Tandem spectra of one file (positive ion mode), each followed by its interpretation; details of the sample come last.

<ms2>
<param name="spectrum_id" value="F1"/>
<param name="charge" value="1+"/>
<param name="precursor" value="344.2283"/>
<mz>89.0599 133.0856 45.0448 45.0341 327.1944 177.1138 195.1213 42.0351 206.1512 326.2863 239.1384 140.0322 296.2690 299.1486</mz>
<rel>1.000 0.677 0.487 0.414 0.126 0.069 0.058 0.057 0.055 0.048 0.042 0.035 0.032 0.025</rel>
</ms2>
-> Best structure, with high confidence: heptaethylene glycol, OCCOCCOCCOCCOCCOCCOCCO (C14H30O8, [M+NH4]+). Class: Organooxygen compounds. Confidence 0.96. RT 0.4 min.
Candidates for C14H30O8 [M+NH4]+, with the chance of each: 0.96 heptaethylene glycol, OCCOCCOCCOCCOCCOCCOCCO; 0.04 not listed
Assigned peaks: m/z 45.0341 C2H5O+; m/z 89.0599 C4H9O2+; m/z 133.0856 C6H13O3+

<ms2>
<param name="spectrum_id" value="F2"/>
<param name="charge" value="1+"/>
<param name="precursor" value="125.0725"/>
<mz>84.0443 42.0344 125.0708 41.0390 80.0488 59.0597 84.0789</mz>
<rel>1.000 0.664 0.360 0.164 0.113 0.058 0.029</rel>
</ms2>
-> Ion formula C6H9N2O+; adduct and structure open. Confidence 0.91. RT 0.3 min.
Assigned peaks: m/z 41.0390 C3H5+ (loss of C3H4N2O); m/z 42.0344 C2H4N+ (loss of C4H5NO); m/z 59.0597 C2H7N2+ (loss of C4H2O); m/z 80.0488 C5H6N+ (loss of CH3NO); m/z 84.0443 C4H6NO+ (loss of C2H3N); m/z 125.0708 C6H9N2O+ (precursor)

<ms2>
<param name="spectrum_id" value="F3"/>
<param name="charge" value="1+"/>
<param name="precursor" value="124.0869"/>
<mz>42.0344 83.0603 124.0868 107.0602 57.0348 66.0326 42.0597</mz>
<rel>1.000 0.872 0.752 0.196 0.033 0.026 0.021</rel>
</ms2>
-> Ion formula C6H10N3+; adduct and structure open. May be an in-source fragment. Confidence 1.00. RT 0.2 min.
Assigned peaks: m/z 42.0344 C2H4N+ (loss of C4H6N2); m/z 83.0603 C4H7N2+ (loss of C2H3N); m/z 107.0602 C6H7N2+ (loss of NH3); m/z 124.0868 C6H10N3+ (precursor)

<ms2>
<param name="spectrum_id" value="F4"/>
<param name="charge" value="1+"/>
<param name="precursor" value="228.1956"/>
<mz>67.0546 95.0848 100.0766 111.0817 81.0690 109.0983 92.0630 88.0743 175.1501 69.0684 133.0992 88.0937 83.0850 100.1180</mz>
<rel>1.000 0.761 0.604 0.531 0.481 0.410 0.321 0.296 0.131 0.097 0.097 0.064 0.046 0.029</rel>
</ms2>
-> Ion formula C13H26NO2+; adduct and structure open. Confidence 0.98. RT 0.4 min.
Assigned peaks: m/z 67.0546 C5H7+ (loss of C8H19NO2); m/z 81.0690 C6H9+ (loss of C7H17NO2); m/z 83.0850 C6H11+ (loss of C7H15NO2); m/z 95.0848 C7H11+ (loss of C6H15NO2); m/z 100.0766 C5H10NO+ (loss of C8H16O)

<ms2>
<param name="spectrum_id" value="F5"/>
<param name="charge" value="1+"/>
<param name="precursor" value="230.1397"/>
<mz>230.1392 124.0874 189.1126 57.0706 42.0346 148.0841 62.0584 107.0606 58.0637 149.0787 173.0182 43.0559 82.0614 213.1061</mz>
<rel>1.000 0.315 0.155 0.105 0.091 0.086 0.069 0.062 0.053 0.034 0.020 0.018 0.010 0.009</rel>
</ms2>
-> Ion formula C12H16N5+; adduct and structure open. Class: Diazines. Confidence 0.94. RT 0.2 min.
Assigned peaks: m/z 42.0346 C2H4N+ (loss of C10H12N4); m/z 57.0706 C4H9+ (loss of C8H7N5); m/z 107.0606 C6H7N2+ (loss of C6H9N3); m/z 124.0874 C6H10N3+ (loss of C6H6N2); m/z 189.1126 C10H13N4+ (loss of C2H3N); m/z 230.1392 C12H16N5+ (precursor)

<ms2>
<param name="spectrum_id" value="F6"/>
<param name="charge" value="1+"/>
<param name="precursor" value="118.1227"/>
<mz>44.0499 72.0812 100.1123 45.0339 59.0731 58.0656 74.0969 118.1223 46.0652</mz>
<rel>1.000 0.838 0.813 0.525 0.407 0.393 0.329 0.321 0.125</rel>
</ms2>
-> C6H15NO, seen as [M+H]+. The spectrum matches N,N-Diethylethanolamine, CCN(CC)CCO (MSI level 2). Class: Organonitrogen compounds. RT 0.6 min.
Assigned peaks: m/z 44.0499 C2H6N+ (loss of C4H10O); m/z 45.0339 C2H5O+ (loss of C4H11N); m/z 46.0652 C2H8N+ (loss of C4H8O); m/z 58.0656 C3H8N+ (loss of C3H8O); m/z 72.0812 C4H10N+ (loss of C2H6O); m/z 74.0969 C4H12N+ (loss of C2H4O); m/z 100.1123 C6H14N+ (loss of H2O); m/z 118.1223 C6H16NO+ (precursor)

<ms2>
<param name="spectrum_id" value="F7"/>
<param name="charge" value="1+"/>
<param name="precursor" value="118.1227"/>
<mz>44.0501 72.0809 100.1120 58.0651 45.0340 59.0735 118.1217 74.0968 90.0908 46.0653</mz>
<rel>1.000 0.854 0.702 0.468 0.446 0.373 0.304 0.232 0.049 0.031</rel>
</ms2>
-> Putatively N,N-Diethylethanolamine (C6H15NO, [M+H]+): CCN(CC)CCO. Class: Organic nitrogen compounds / Organonitrogen compounds. RT 0.1 min.
Assigned peaks: m/z 44.0501 C2H6N+ (loss of C4H10O); m/z 45.0340 C2H5O+ (loss of C4H11N); m/z 46.0653 C2H8N+ (loss of C4H8O); m/z 58.0651 C3H8N+ (loss of C3H8O); m/z 72.0809 C4H10N+ (loss of C2H6O); m/z 74.0968 C4H12N+ (loss of C2H4O); m/z 100.1120 C6H14N+ (loss of H2O); m/z 118.1217 C6H16NO+ (precursor)

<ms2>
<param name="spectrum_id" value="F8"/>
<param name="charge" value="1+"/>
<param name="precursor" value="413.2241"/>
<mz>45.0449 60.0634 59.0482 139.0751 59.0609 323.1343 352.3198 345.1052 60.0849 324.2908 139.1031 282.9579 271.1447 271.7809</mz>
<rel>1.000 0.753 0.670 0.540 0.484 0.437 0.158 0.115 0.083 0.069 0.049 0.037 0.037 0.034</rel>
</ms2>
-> Unassigned. RT 0.6 min.

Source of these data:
Species: Homo sapiens
MS platform: 6545 Q-TOF LC/MS
Dose: 12 uL injection
Project: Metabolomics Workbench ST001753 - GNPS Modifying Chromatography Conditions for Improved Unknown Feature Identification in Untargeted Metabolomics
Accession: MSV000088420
